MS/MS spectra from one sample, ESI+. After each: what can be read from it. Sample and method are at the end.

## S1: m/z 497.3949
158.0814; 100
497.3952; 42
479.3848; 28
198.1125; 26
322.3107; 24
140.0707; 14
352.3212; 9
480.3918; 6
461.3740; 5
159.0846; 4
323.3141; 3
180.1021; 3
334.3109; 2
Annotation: Likely formula C28H52N2O5 ([M+H]+, ion C28H53N2O5+). (p = 0.74). Observed at 7.0 min.
Fragment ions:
497.3952 C28H53N2O5+ (precursor)
479.3848 C28H51N2O4+
461.3740 C28H49N2O3+
352.3212 C22H42NO2+
322.3107 C21H40NO+
198.1125 C10H16NO3+
158.0814 C7H12NO3+
140.0707 C7H10NO2+

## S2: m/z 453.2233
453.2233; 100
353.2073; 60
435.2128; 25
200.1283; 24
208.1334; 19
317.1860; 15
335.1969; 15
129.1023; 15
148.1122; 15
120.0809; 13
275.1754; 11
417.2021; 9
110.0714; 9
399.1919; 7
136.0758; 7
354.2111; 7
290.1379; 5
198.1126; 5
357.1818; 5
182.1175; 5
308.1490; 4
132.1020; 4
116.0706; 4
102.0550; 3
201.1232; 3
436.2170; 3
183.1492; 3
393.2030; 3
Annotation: Likely formula C22H32N2O8 ([M+H]+, ion C22H33N2O8+). (p = 0.83). Observed at 2.7 min.
Fragment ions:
453.2233 C22H33N2O8+ (precursor)
435.2128 C22H31N2O7+
417.2021 C22H29N2O6+
399.1919 C22H27N2O5+
393.2030 C20H29N2O6+
357.1818 C20H25N2O4+
353.2073 C18H29N2O5+
335.1969 C18H27N2O4+
317.1860 C18H25N2O3+
308.1490 C16H22NO5+
290.1379 C16H20NO4+
275.1754 C16H23N2O2+
208.1334 C12H18NO2+
201.1232 C9H17N2O3+
200.1283 C10H18NO3+
198.1126 C10H16NO3+
183.1492 C10H19N2O+
182.1175 C10H16NO2+
148.1122 C10H14N+
136.0758 C8H10NO+
132.1020 C6H14NO2+
116.0706 C5H10NO2+
102.0550 C4H8NO2+

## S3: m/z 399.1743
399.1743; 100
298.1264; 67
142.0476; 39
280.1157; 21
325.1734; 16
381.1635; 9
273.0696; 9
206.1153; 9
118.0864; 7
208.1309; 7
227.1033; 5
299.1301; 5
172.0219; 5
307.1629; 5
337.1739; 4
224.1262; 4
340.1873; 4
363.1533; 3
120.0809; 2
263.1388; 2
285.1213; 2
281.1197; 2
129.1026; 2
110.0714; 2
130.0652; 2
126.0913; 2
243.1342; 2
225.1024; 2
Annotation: Likely formula C16H28N2O8 ([M+Na]+, ion C16H28N2NaO8+). (p = 0.99). Observed at 3.6 min.
Fragment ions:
399.1743 C16H28N2NaO8+ (precursor)
381.1635 C16H26N2NaO7+
337.1739 C15H26N2NaO5+
325.1734 C14H26N2NaO5+
307.1629 C14H24N2NaO4+
298.1264 C12H21NNaO6+
280.1157 C12H19NNaO5+
273.0696 C8H14N2NaO7+
227.1033 C10H15N2O4+
224.1262 C10H19NNaO3+
208.1309 C10H19NNaO2+
206.1153 C10H17NNaO2+
172.0219 C4H7NNaO5+
142.0476 C4H9NNaO3+
118.0864 C5H12NO2+
Structure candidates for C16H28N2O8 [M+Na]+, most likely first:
CCCCCCCC(=O)NC(C(=O)NC(C(=O)O)C(C)O)C(O)C(=O)O (in silico): 10%
none of these: 90%

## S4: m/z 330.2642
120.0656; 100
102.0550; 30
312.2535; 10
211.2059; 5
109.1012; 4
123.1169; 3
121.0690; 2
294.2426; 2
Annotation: Likely formula C18H35NO4 ([M+H]+, ion C18H36NO4+). Class: Carboxylic acids and derivatives. (p = 0.99). Observed at 7.3 min.
Fragment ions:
312.2535 C18H34NO3+
211.2059 C14H27O+
109.1012 C8H13+
102.0550 C4H8NO2+
Structure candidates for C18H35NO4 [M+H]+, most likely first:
Thr-C14:0, CCCCCCCCCCCCCC(=O)NC(C(=O)O)C(C)O: 19%
none of these: 81%

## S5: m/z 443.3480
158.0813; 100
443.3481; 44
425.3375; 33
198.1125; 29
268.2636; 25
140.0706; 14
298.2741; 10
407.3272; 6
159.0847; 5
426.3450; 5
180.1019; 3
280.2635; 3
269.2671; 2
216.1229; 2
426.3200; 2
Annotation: Best ion formula, uncertain: C24H47N2O5+. (p = 0.58). Observed at 6.3 min.
Fragment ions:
443.3481 C24H47N2O5+ (precursor)
425.3375 C24H45N2O4+
407.3272 C24H43N2O3+
298.2741 C18H36NO2+
268.2636 C17H34NO+
198.1125 C10H16NO3+
158.0813 C7H12NO3+
140.0706 C7H10NO2+

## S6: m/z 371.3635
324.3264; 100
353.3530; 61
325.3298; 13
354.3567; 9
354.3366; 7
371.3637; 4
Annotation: Likely formula C22H46N2O2 ([M+H]+, ion C22H47N2O2+). (p = 0.98). Observed at 7.2 min.
Fragment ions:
371.3637 C22H47N2O2+ (precursor)
354.3366 C22H44NO2+
353.3530 C22H45N2O+
324.3264 C21H42NO+

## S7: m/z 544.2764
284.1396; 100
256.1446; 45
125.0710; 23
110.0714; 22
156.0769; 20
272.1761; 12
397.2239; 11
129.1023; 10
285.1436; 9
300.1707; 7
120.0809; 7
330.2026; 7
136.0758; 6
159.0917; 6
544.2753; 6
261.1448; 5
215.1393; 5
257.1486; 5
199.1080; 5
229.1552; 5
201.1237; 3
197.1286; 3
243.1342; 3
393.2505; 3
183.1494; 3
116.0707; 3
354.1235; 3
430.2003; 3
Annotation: Likely formula C27H37N5O7 ([M+H]+, ion C27H38N5O7+). Class: Polypeptides. (p = 0.99). Observed at 2.9 min.
Fragment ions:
544.2753 C27H38N5O7+ (precursor)
330.2026 C15H28N3O5+
300.1707 C17H22N3O2+
284.1396 C16H18N3O2+
272.1761 C16H22N3O+
261.1448 C11H21N2O5+
256.1446 C15H18N3O+
229.1552 C11H21N2O3+
215.1393 C10H19N2O3+
199.1080 C9H15N2O3+
159.0917 C10H11N2+
156.0769 C6H10N3O2+
136.0758 C8H10NO+
125.0710 C6H9N2O+
110.0714 C5H8N3+

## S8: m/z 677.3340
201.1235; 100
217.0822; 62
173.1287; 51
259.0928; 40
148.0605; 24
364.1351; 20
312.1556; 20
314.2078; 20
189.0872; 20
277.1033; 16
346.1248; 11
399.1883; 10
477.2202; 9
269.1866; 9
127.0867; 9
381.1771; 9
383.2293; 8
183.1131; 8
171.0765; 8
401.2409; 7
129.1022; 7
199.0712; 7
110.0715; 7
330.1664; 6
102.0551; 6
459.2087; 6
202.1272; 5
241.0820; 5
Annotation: Likely formula C28H48N6O13 ([M+H]+, ion C28H49N6O13+). (p = 0.98). Observed at 2.2 min.
Fragment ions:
477.2202 C19H33N4O10+
399.1883 C17H27N4O7+
364.1351 C13H22N3O9+
346.1248 C13H20N3O8+
330.1664 C14H24N3O6+
314.2078 C15H28N3O4+
312.1556 C14H22N3O5+
277.1033 C10H17N2O7+
269.1866 C14H25N2O3+
259.0928 C10H15N2O6+
241.0820 C10H13N2O5+
217.0822 C8H13N2O5+
201.1235 C9H17N2O3+
199.0712 C8H11N2O4+
189.0872 C7H13N2O4+
183.1131 C9H15N2O2+
173.1287 C8H17N2O2+
171.0765 C7H11N2O3+
148.0605 C5H10NO4+
127.0867 C6H11N2O+
110.0715 C5H8N3+
102.0551 C4H8NO2+

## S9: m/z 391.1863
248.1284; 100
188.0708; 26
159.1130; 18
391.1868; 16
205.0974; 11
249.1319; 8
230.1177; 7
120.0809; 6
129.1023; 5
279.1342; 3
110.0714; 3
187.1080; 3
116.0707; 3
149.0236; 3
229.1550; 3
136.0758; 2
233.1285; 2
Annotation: Likely formula C20H26N2O6 ([M+H]+, ion C20H27N2O6+). Class: Carboxylic acids and derivatives. (p = 0.97). Observed at 2.5 min.
Fragment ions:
391.1868 C20H27N2O6+ (precursor)
248.1284 C14H18NO3+
230.1177 C14H16NO2+
205.0974 C11H13N2O2+
188.0708 C11H10NO2+
159.1130 C7H15N2O2+

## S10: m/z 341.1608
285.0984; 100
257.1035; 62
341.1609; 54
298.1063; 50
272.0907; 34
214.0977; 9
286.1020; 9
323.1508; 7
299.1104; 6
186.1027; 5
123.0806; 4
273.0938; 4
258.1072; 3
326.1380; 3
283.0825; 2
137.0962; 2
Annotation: Best ion formula, uncertain: C18H21N4O3+. (p = 0.65). Observed at 4.7 min.
Fragment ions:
341.1609 C18H21N4O3+ (precursor)
323.1508 C18H19N4O2+
298.1063 C15H14N4O3+•
285.0984 C14H13N4O3+
272.0907 C13H12N4O3+•
257.1035 C13H13N4O2+
214.0977 C12H12N3O+
186.1027 C11H12N3+
123.0806 C8H11O+

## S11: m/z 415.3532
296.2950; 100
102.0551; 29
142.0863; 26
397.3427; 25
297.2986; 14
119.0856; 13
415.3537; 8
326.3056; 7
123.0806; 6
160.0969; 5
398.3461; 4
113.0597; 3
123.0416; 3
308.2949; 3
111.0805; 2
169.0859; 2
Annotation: Best ion formula, uncertain: C23H47N2O4+. (p = 0.86). Observed at 7.0 min.
Fragment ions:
415.3537 C23H47N2O4+ (precursor)
397.3427 C23H45N2O3+
326.3056 C20H40NO2+
296.2950 C19H38NO+
160.0969 C7H14NO3+
142.0863 C7H12NO2+
123.0806 C8H11O+
119.0856 C9H11+
102.0551 C4H8NO2+

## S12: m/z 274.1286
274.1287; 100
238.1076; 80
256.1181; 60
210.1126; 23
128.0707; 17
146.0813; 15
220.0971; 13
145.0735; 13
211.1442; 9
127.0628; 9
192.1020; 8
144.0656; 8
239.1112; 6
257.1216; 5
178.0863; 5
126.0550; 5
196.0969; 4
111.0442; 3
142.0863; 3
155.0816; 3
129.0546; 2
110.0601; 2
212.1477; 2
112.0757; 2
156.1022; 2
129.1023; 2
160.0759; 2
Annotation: Likely formula C12H19NO6 ([M+H]+, ion C12H20NO6+). (p = 0.88). Observed at 1.1 min.
Fragment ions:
274.1287 C12H20NO6+ (precursor)
256.1181 C12H18NO5+
238.1076 C12H16NO4+
220.0971 C12H14NO3+
210.1126 C11H16NO3+
196.0969 C10H14NO3+
192.1020 C11H14NO2+
178.0863 C10H12NO2+
146.0813 C6H12NO3+
144.0656 C6H10NO3+
128.0707 C6H10NO2+
126.0550 C6H8NO2+
111.0442 C6H7O2+

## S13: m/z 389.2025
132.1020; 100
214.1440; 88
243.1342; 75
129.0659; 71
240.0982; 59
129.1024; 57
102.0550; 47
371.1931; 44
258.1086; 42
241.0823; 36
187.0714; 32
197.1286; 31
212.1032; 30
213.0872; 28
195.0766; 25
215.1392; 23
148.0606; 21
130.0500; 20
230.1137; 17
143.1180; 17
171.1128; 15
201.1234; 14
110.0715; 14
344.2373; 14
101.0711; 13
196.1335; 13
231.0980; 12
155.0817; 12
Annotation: Likely formula C16H28N4O7 ([M+H]+, ion C16H29N4O7+). (p = 0.97). Observed at 1.0 min.
Fragment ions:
371.1931 C16H27N4O6+
258.1086 C10H16N3O5+
243.1342 C11H19N2O4+
241.0823 C10H13N2O5+
240.0982 C10H14N3O4+
231.0980 C9H15N2O5+
230.1137 C9H16N3O4+
215.1392 C10H19N2O3+
214.1440 C11H20NO3+
213.0872 C9H13N2O4+
212.1032 C9H14N3O3+
201.1234 C9H17N2O3+
197.1286 C10H17N2O2+
196.1335 C11H18NO2+
195.0766 C9H11N2O3+
187.0714 C7H11N2O4+
171.1128 C8H15N2O2+
155.0817 C7H11N2O2+
148.0606 C5H10NO4+
143.1180 C7H15N2O+
132.1020 C6H14NO2+
130.0500 C5H8NO3+
129.0659 C5H9N2O2+
110.0715 C5H8N3+
102.0550 C4H8NO2+
101.0711 C4H9N2O+

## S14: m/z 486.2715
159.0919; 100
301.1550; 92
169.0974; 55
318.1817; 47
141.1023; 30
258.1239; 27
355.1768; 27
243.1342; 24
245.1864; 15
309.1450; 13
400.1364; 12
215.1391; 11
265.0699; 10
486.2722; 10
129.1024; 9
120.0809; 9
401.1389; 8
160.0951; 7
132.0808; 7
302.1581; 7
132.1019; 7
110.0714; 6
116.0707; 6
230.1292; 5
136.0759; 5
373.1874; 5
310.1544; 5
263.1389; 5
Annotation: Likely formula C25H35N5O5 ([M+H]+, ion C25H36N5O5+). Class: Polypeptides. (p = 1.00). Observed at 3.4 min.
Fragment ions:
486.2722 C25H36N5O5+ (precursor)
373.1874 C19H25N4O4+
355.1768 C19H23N4O3+
318.1817 C17H24N3O3+
310.1544 C18H20N3O2+
309.1450 C15H21N2O5+
301.1550 C17H21N2O3+
265.0699 C11H11N3O5+•
263.1389 C14H19N2O3+
258.1239 C14H16N3O2+
245.1864 C12H25N2O3+
243.1342 C11H19N2O4+
230.1292 C13H16N3O+
215.1391 C10H19N2O3+
169.0974 C8H13N2O2+
159.0919 C10H11N2+
141.1023 C7H13N2O+
136.0759 C8H10NO+
132.1019 C6H14NO2+
132.0808 C9H10N+
116.0707 C5H10NO2+
110.0714 C5H8N3+

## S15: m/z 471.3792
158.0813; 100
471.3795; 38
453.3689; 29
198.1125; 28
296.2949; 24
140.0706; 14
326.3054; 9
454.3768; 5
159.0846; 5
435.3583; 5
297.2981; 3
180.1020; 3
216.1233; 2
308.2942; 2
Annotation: Likely formula C26H50N2O5 ([M+H]+, ion C26H51N2O5+). (p = 0.77). Observed at 6.9 min.
Fragment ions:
471.3795 C26H51N2O5+ (precursor)
453.3689 C26H49N2O4+
435.3583 C26H47N2O3+
326.3054 C20H40NO2+
296.2949 C19H38NO+
198.1125 C10H16NO3+
158.0813 C7H12NO3+
140.0706 C7H10NO2+

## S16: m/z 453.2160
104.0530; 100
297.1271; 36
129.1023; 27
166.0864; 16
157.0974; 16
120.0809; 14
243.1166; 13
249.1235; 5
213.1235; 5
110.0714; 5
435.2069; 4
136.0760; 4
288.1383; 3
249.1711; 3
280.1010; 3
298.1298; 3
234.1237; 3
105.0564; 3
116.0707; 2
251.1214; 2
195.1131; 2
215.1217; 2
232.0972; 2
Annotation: Likely formula C21H32N4O5S ([M+H]+, ion C21H33N4O5S+). (p = 1.00). Observed at 3.1 min.
Fragment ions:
297.1271 C14H21N2O3S+
249.1235 C13H17N2O3+
213.1235 C10H17N2O3+
166.0864 C9H12NO2+
157.0974 C7H13N2O2+
110.0714 C5H8N3+
104.0530 C4H10NS+

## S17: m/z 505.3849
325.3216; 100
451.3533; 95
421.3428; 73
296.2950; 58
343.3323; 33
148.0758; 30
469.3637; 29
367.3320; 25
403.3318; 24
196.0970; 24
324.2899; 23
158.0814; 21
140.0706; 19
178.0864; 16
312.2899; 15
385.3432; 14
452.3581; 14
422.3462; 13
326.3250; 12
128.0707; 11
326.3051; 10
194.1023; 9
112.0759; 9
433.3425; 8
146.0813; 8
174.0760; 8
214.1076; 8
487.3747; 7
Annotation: Likely formula C26H52N2O7 ([M+H]+, ion C26H53N2O7+). (p = 0.98). Observed at 6.6 min.
Fragment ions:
487.3747 C26H51N2O6+
469.3637 C26H49N2O5+
451.3533 C26H47N2O4+
433.3425 C26H45N2O3+
421.3428 C25H45N2O3+
403.3318 C25H43N2O2+
385.3432 C22H45N2O3+
367.3320 C22H43N2O2+
343.3323 C20H43N2O2+
326.3051 C20H40NO2+
325.3216 C20H41N2O+
324.2899 C20H38NO2+
312.2899 C19H38NO2+
296.2950 C19H38NO+
214.1076 C10H16NO4+
196.0970 C10H14NO3+
194.1023 C7H16NO5+
178.0864 C10H12NO2+
174.0760 C7H12NO4+
158.0814 C7H12NO3+
148.0758 C9H10NO+
146.0813 C6H12NO3+
140.0706 C7H10NO2+
128.0707 C6H10NO2+
112.0759 C6H10NO+

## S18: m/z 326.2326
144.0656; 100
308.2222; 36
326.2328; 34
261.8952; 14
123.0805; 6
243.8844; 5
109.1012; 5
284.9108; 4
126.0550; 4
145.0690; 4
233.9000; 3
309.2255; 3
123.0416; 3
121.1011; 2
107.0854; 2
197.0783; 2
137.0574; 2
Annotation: Ion formula C18H32NO4+; adduct and structure open. (p = 0.99). Observed at 7.7 min.
Fragment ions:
326.2328 C18H32NO4+ (precursor)
308.2222 C18H30NO3+
144.0656 C6H10NO3+
123.0805 C8H11O+
109.1012 C8H13+

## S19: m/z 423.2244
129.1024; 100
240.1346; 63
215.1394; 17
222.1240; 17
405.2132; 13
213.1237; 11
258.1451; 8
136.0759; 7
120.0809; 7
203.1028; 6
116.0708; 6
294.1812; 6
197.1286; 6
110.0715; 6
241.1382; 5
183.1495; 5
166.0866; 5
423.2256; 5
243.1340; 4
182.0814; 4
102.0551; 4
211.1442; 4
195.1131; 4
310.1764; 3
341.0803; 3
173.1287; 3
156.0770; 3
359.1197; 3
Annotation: Likely formula C20H30N4O6 ([M+H]+, ion C20H31N4O6+). (p = 0.94). Observed at 1.8 min.
Fragment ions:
423.2256 C20H31N4O6+ (precursor)
405.2132 C20H29N4O5+
294.1812 C15H24N3O3+
258.1451 C11H20N3O4+
243.1340 C11H19N2O4+
240.1346 C11H18N3O3+
222.1240 C11H16N3O2+
215.1394 C10H19N2O3+
213.1237 C10H17N2O3+
211.1442 C11H19N2O2+
203.1028 C8H15N2O4+
197.1286 C10H17N2O2+
183.1495 C10H19N2O+
182.0814 C9H12NO3+
166.0866 C9H12NO2+
136.0759 C8H10NO+
116.0708 C5H10NO2+
110.0715 C5H8N3+
102.0551 C4H8NO2+
Structure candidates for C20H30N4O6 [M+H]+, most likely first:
Glu-Lys-Phe, NCCCCC(NC(=O)C(N)CCC(=O)O)C(=O)NC(Cc1ccccc1)C(=O)O: 21%
none of these: 79%

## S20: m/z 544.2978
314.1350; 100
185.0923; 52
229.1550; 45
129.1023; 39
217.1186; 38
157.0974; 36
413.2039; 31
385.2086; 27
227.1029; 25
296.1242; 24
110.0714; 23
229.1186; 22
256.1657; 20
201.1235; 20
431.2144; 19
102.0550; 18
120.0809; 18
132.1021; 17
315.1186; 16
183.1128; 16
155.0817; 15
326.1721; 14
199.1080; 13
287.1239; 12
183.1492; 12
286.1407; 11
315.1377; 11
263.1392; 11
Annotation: Likely formula C24H41N5O9 ([M+H]+, ion C24H42N5O9+). (p = 0.96). Observed at 2.3 min.
Fragment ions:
431.2144 C18H31N4O8+
413.2039 C18H29N4O7+
385.2086 C17H29N4O6+
326.1721 C15H24N3O5+
315.1186 C13H19N2O7+
314.1350 C13H20N3O6+
296.1242 C13H18N3O5+
287.1239 C12H19N2O6+
286.1407 C12H20N3O5+
263.1392 C14H19N2O3+
256.1657 C12H22N3O3+
229.1550 C11H21N2O3+
229.1186 C10H17N2O4+
227.1029 C10H15N2O4+
217.1186 C9H17N2O4+
201.1235 C9H17N2O3+
199.1080 C9H15N2O3+
185.0923 C8H13N2O3+
183.1492 C10H19N2O+
183.1128 C9H15N2O2+
157.0974 C7H13N2O2+
155.0817 C7H11N2O2+
132.1021 C6H14NO2+
110.0714 C5H8N3+
102.0550 C4H8NO2+
Structure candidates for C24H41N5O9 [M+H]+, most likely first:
CC(C)CC(NC(=O)C(NC(=O)C(CCC(=O)O)NC(=O)C1CCCN1C(=O)C(N)CO)C(C)C)C(=O)O (in silico): 10%
CCC(C)C(NC(=O)C(NC(=O)C(CCC(=O)O)NC(=O)C1CCCN1C(=O)C(N)CO)C(C)C)C(=O)O (in silico): 5%
none of these: 85%

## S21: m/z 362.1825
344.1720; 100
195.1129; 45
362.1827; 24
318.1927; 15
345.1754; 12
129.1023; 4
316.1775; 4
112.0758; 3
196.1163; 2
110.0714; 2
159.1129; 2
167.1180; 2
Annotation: Likely formula C17H23N5O4 ([M+H]+, ion C17H24N5O4+). (p = 0.72). Observed at 1.9 min.
Fragment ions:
362.1827 C17H24N5O4+ (precursor)
344.1720 C17H22N5O3+
318.1927 C16H24N5O2+
195.1129 C10H15N2O2+

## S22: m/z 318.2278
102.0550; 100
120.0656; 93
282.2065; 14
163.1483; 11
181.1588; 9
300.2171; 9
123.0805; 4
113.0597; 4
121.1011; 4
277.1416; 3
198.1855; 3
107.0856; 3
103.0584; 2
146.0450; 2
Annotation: Likely formula C16H31NO5 ([M+H]+, ion C16H32NO5+). (p = 1.00). Observed at 5.5 min.
Fragment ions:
300.2171 C16H30NO4+
282.2065 C16H28NO3+
181.1588 C12H21O+
163.1483 C12H19+
102.0550 C4H8NO2+

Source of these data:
Organism: Paraburkholderia sp. GV068
MS platform: Q Exactive
Sample: material: culture supernatant; method: C18 reverse phase, positive mode, Q Exactive; extract: methanol-water (1:1); strain: Paraburkholderia sp. GV068; medium: R2A
Title: Populus trees 153 microbial isolates
Repository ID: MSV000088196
